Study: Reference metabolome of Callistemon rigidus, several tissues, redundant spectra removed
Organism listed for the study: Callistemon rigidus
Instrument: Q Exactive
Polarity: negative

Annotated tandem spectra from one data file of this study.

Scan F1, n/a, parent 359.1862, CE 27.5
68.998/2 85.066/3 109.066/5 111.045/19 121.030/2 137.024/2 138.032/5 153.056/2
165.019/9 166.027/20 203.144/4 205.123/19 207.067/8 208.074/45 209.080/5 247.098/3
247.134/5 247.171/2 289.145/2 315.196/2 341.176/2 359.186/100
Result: Ion C21H27O5-, likely [M-H]- of C21H28O5; structure open.
Annotated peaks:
- 359.186 C21H27O5- (precursor)
- 341.176 C21H25O4- (H2O lost)
- 315.196 C20H27O3- (CO2 lost)
- 289.145 C17H21O4- (C4H6O lost)
- 247.134 C15H19O3-
- 247.098 C14H15O4-
- 208.074 C11H12O4-•
- 207.067 C11H11O4-
- 205.123 C13H17O2-
- 203.144 C14H19O-
- 166.027 C8H6O4-•
- 165.019 C8H5O4-
- 153.056 C8H9O3-
- 138.032 C7H6O3-•
- 121.030 C7H5O2-
- 111.045 C6H7O2-
- 109.066 C7H9O-
- 85.066 C5H9O-
- 68.998 C3HO2-

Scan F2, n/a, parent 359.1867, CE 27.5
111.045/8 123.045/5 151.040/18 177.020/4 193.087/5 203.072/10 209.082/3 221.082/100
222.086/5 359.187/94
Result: Ion C21H27O5-, likely [M-H]- of C21H28O5; structure open.
Candidates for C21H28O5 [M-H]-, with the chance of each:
- 8% Cc1c(O)c(C(=O)C(C)C)c(O)c2c1OC1(C)CCC(=O)C(C)(C)C1C2 (in silico)
- 5% Cc1c(O)c2c(c(C(=O)C(C)C)c1O)OC1(C)CCC(=O)C(C)(C)C1C2 (in silico)
- 4% CC(C)=CCCC1(C)Oc2c(c(O)c(C)c(O)c2C(=O)C(C)C)CC1=O (in silico)
- 83% something else
Annotated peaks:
- 359.187 C21H27O5- (precursor)
- 221.082 C12H13O4-
- 203.072 C12H11O3-
- 193.087 C11H13O3-
- 151.040 C8H7O3-
- 123.045 C7H7O2-
- 111.045 C6H7O2-

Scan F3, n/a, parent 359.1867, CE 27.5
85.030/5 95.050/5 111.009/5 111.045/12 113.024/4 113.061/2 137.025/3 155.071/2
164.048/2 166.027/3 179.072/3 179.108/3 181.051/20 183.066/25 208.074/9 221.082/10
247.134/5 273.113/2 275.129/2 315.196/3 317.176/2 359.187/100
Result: Ion C21H27O5-, likely [M-H]- of C21H28O5; structure open.
Annotated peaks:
- 359.187 C21H27O5- (precursor)
- 317.176 C19H25O4- (C2H2O lost)
- 275.129 C16H19O4- (C5H8O lost)
- 273.113 C16H17O4- (C5H10O lost)
- 247.134 C15H19O3-
- 221.082 C12H13O4-
- 208.074 C11H12O4-•
- 183.066 C9H11O4-
- 181.051 C9H9O4-
- 179.108 C11H15O2-
- 179.072 C10H11O3-
- 166.027 C8H6O4-•
- 155.071 C8H11O3-
- 137.025 C7H5O3-
- 113.061 C6H9O2-
- 113.024 C5H5O3-
- 111.045 C6H7O2-
- 111.009 C5H3O3-
- 95.050 C6H7O-
- 85.030 C4H5O2-

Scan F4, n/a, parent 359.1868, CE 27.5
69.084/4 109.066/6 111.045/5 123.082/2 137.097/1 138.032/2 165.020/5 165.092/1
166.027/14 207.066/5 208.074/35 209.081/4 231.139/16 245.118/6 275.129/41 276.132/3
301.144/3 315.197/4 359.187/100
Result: Ion C21H27O5-, likely [M-H]- of C21H28O5; structure open.
Candidates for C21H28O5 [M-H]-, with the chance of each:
- 19% CC(C)C(=O)c1c(O)cc(O)c2c1OC13CCCC2C1CCC(C)(C)O3
- 81% something else
Annotated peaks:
- 359.187 C21H27O5- (precursor)
- 315.197 C20H27O3- (CO2 lost)
- 301.144 C18H21O4- (C3H6O lost)
- 275.129 C16H19O4- (C5H8O lost)
- 245.118 C15H17O3-
- 231.139 C15H19O2-
- 208.074 C11H12O4-•
- 207.066 C11H11O4-
- 166.027 C8H6O4-•
- 165.020 C8H5O4-
- 123.082 C8H11O-
- 111.045 C6H7O2-
- 109.066 C7H9O-

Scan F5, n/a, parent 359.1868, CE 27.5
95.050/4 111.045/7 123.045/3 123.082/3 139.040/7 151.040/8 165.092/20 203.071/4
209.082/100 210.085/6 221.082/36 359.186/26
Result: Best ion formula, uncertain: C21H27O5-.
Annotated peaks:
- 359.186 C21H27O5- (precursor)
- 221.082 C12H13O4-
- 209.082 C11H13O4-
- 165.092 C10H13O2-
- 151.040 C8H7O3-
- 139.040 C7H7O3-
- 111.045 C6H7O2-

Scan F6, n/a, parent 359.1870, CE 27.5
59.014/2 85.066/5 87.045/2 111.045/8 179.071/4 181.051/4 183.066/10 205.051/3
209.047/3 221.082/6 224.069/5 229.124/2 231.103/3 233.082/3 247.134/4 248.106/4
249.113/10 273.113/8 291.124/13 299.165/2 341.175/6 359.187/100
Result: Ion formula C21H27O5-; adduct and structure open.
Annotated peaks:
- 359.187 C21H27O5- (precursor)
- 341.175 C21H25O4- (H2O lost)
- 299.165 C19H23O3- (C2H4O2 lost)
- 291.124 C16H19O5- (C5H8 lost)
- 273.113 C16H17O4- (C5H10O lost)
- 249.113 C14H17O4-
- 248.106 C14H16O4-•
- 247.134 C15H19O3-
- 233.082 C13H13O4-
- 231.103 C14H15O3-
- 229.124 C15H17O2-
- 224.069 C11H12O5-•
- 221.082 C12H13O4-
- 209.047 C10H9O5-
- 205.051 C11H9O4-
- 183.066 C9H11O4-
- 181.051 C9H9O4-
- 179.071 C10H11O3-
- 111.045 C6H7O2-
- 87.045 C4H7O2-
- 85.066 C5H9O-
- 59.014 C2H3O2-

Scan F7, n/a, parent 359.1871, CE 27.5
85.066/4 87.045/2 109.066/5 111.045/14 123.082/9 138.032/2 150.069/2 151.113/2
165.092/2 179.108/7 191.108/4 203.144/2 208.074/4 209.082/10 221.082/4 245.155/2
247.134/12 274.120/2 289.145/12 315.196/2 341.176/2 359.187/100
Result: Ion C21H27O5-, likely [M-H]- of C21H28O5; structure open.
Annotated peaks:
- 359.187 C21H27O5- (precursor)
- 341.176 C21H25O4- (H2O lost)
- 315.196 C20H27O3- (CO2 lost)
- 289.145 C17H21O4- (C4H6O lost)
- 274.120 C16H18O4-•
- 247.134 C15H19O3-
- 245.155 C16H21O2-
- 221.082 C12H13O4-
- 209.082 C11H13O4-
- 208.074 C11H12O4-•
- 203.144 C14H19O-
- 191.108 C12H15O2-
- 179.108 C11H15O2-
- 165.092 C10H13O2-
- 151.113 C10H15O-
- 150.069 C9H10O2-•
- 138.032 C7H6O3-•
- 123.082 C8H11O-
- 111.045 C6H7O2-
- 109.066 C7H9O-
- 87.045 C4H7O2-
- 85.066 C5H9O-

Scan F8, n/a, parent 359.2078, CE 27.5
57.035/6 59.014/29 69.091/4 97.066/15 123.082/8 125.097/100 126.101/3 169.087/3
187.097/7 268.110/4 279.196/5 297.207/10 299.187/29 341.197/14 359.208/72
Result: Ion formula C18H31O7-; adduct and structure open.
Annotated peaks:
- 359.208 C18H31O7- (precursor)
- 341.197 C18H29O6- (H2O lost)
- 299.187 C16H27O5- (C2H4O2 lost)
- 297.207 C17H29O4- (CH2O3 lost)
- 279.196 C17H27O3- (CH4O4 lost)
- 187.097 C9H15O4-
- 125.097 C8H13O-
- 123.082 C8H11O-
- 97.066 C6H9O-
- 59.014 C2H3O2-
- 57.035 C3H5O-

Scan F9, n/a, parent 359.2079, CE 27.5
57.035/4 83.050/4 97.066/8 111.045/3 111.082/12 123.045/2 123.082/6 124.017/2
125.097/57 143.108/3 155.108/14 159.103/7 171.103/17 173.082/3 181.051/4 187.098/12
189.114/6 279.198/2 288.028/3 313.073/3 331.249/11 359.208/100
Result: Ion formula C18H31O7-; adduct and structure open.
Annotated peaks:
- 359.208 C18H31O7- (precursor)
- 279.198 C17H27O3- (CH4O4 lost)
- 189.114 C9H17O4-
- 187.098 C9H15O4-
- 181.051 C9H9O4-
- 173.082 C8H13O4-
- 171.103 C9H15O3-
- 159.103 C8H15O3-
- 155.108 C9H15O2-
- 143.108 C8H15O2-
- 125.097 C8H13O-
- 123.082 C8H11O-
- 111.082 C7H11O-
- 111.045 C6H7O2-
- 97.066 C6H9O-
- 83.050 C5H7O-
- 57.035 C3H5O-

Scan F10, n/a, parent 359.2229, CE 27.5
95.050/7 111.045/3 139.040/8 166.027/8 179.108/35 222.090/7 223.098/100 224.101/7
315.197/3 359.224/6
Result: Ion formula C22H31O4-; adduct and structure open. Class: Organooxygen compounds.
Annotated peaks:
- 359.224 C22H31O4- (precursor)
- 223.098 C12H15O4-
- 179.108 C11H15O2-
- 139.040 C7H7O3-
- 95.050 C6H7O-

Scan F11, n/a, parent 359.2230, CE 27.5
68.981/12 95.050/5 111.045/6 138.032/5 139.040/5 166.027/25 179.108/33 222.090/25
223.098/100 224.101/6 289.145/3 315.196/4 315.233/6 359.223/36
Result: Ion formula C22H31O4-; adduct and structure open. Class: Organooxygen compounds.
Annotated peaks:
- 359.223 C22H31O4- (precursor)
- 315.233 C21H31O2- (CO2 lost)
- 223.098 C12H15O4-
- 222.090 C12H14O4-•
- 179.108 C11H15O2-
- 166.027 C8H6O4-•
- 139.040 C7H7O3-
- 111.045 C6H7O2-
- 95.050 C6H7O-

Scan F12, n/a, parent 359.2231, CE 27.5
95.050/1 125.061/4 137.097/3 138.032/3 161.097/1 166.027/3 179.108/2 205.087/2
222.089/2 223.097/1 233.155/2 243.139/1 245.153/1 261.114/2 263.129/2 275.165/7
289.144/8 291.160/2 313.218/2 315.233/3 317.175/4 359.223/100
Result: Ion formula C22H31O4-; adduct and structure open.
Annotated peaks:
- 359.223 C22H31O4- (precursor)
- 317.175 C19H25O4- (C3H6 lost)
- 315.233 C21H31O2- (CO2 lost)
- 313.218 C21H29O2- (CH2O2 lost)
- 291.160 C17H23O4- (C5H8 lost)
- 289.144 C17H21O4- (C5H10 lost)
- 275.165 C17H23O3- (C5H8O lost)
- 263.129 C15H19O4- (C7H12 lost)
- 261.114 C15H17O4- (C7H14 lost)
- 243.139 C16H19O2-
- 233.155 C15H21O2-
- 222.089 C12H14O4-•
- 205.087 C12H13O3-
- 179.108 C11H15O2-
- 166.027 C8H6O4-•
- 161.097 C11H13O-
- 138.032 C7H6O3-•
- 137.097 C9H13O-
- 125.061 C7H9O2-
- 95.050 C6H7O-

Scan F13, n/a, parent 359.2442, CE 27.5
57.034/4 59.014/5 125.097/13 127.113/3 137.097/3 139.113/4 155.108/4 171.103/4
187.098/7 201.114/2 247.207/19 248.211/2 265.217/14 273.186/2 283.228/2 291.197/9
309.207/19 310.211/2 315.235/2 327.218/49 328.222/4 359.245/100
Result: Ion formula C19H35O6-; adduct and structure open. Class: Fatty Acyls.
Annotated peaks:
- 359.245 C19H35O6- (precursor)
- 327.218 C18H31O5- (CH4O lost)
- 309.207 C18H29O4- (CH6O2 lost)
- 291.197 C18H27O3- (CH8O3 lost)
- 283.228 C17H31O3- (C2H4O3 lost)
- 265.217 C17H29O2- (C2H6O4 lost)
- 247.207 C17H27O-
- 187.098 C9H15O4-
- 171.103 C9H15O3-
- 155.108 C9H15O2-
- 139.113 C9H15O-
- 137.097 C9H13O-
- 127.113 C8H15O-
- 125.097 C8H13O-
- 59.014 C2H3O2-
- 57.034 C3H5O-

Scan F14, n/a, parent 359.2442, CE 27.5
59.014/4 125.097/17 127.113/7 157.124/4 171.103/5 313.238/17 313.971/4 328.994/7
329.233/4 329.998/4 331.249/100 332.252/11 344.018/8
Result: Ion formula C19H35O6-; adduct and structure open.
Annotated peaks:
- 331.249 C18H35O5- (CO lost)
- 329.233 C18H33O5- (CH2O lost)
- 313.238 C18H33O4- (CH2O2 lost)
- 171.103 C9H15O3-
- 157.124 C9H17O2-
- 127.113 C8H15O-
- 125.097 C8H13O-

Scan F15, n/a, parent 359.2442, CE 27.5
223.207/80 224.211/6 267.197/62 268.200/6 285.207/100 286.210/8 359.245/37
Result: Ion formula C19H35O6-; adduct and structure open.
Annotated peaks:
- 359.245 C19H35O6- (precursor)
- 285.207 C16H29O4- (C3H6O2 lost)
- 267.197 C16H27O3- (C3H8O3 lost)
- 223.207 C15H27O-

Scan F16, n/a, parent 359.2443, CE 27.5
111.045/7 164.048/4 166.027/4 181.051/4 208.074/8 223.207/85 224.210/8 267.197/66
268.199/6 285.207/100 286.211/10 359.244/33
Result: Ion formula C19H35O6-; adduct and structure open.
Annotated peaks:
- 359.244 C19H35O6- (precursor)
- 285.207 C16H29O4- (C3H6O2 lost)
- 267.197 C16H27O3- (C3H8O3 lost)
- 223.207 C15H27O-
- 111.045 C6H7O2-

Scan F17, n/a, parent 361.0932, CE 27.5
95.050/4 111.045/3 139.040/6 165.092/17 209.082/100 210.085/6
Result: Ion formula C18H17O8-; adduct and structure open. Class: Depsides and depsidones.
Annotated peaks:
- 209.082 C11H13O4-
- 165.092 C10H13O2-
- 139.040 C7H7O3-

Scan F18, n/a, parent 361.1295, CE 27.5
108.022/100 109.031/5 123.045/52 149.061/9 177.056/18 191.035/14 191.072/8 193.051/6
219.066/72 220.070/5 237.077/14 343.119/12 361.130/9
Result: Ion C19H21O7-, likely [M-H]- of C19H22O7; structure open.
Annotated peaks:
- 361.130 C19H21O7- (precursor)
- 343.119 C19H19O6- (H2O lost)
- 237.077 C12H13O5-
- 219.066 C12H11O4-
- 193.051 C10H9O4-
- 191.072 C11H11O3-
- 191.035 C10H7O4-
- 177.056 C10H9O3-
- 149.061 C9H9O2-
- 123.045 C7H7O2-
- 108.022 C6H4O2-•

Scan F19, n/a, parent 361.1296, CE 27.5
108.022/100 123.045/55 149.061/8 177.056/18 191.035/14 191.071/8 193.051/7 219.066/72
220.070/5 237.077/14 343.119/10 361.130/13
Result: Ion C19H21O7-, likely [M-H]- of C19H22O7; structure open.
Annotated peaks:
- 361.130 C19H21O7- (precursor)
- 343.119 C19H19O6- (H2O lost)
- 237.077 C12H13O5-
- 219.066 C12H11O4-
- 193.051 C10H9O4-
- 191.071 C11H11O3-
- 191.035 C10H7O4-
- 177.056 C10H9O3-
- 149.061 C9H9O2-
- 123.045 C7H7O2-
- 108.022 C6H4O2-•

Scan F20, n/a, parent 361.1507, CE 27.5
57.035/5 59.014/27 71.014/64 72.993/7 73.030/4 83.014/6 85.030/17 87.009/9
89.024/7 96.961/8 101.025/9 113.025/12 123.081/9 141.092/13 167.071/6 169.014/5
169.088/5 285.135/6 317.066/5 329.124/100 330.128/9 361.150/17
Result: Ion formula C16H25O9-; adduct and structure open.
Annotated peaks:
- 361.150 C16H25O9- (precursor)
- 329.124 C15H21O8- (CH4O lost)
- 285.135 C14H21O6- (C2H4O3 lost)
- 169.088 C9H13O3-
- 169.014 C7H5O5-
- 167.071 C9H11O3-
- 141.092 C8H13O2-
- 123.081 C8H11O-
- 113.025 C5H5O3-
- 101.025 C4H5O3-
- 89.024 C3H5O3-
- 87.009 C3H3O3-
- 85.030 C4H5O2-
- 83.014 C4H3O2-
- 73.030 C3H5O2-
- 72.993 C2HO3-
- 71.014 C3H3O2-
- 59.014 C2H3O2-
- 57.035 C3H5O-
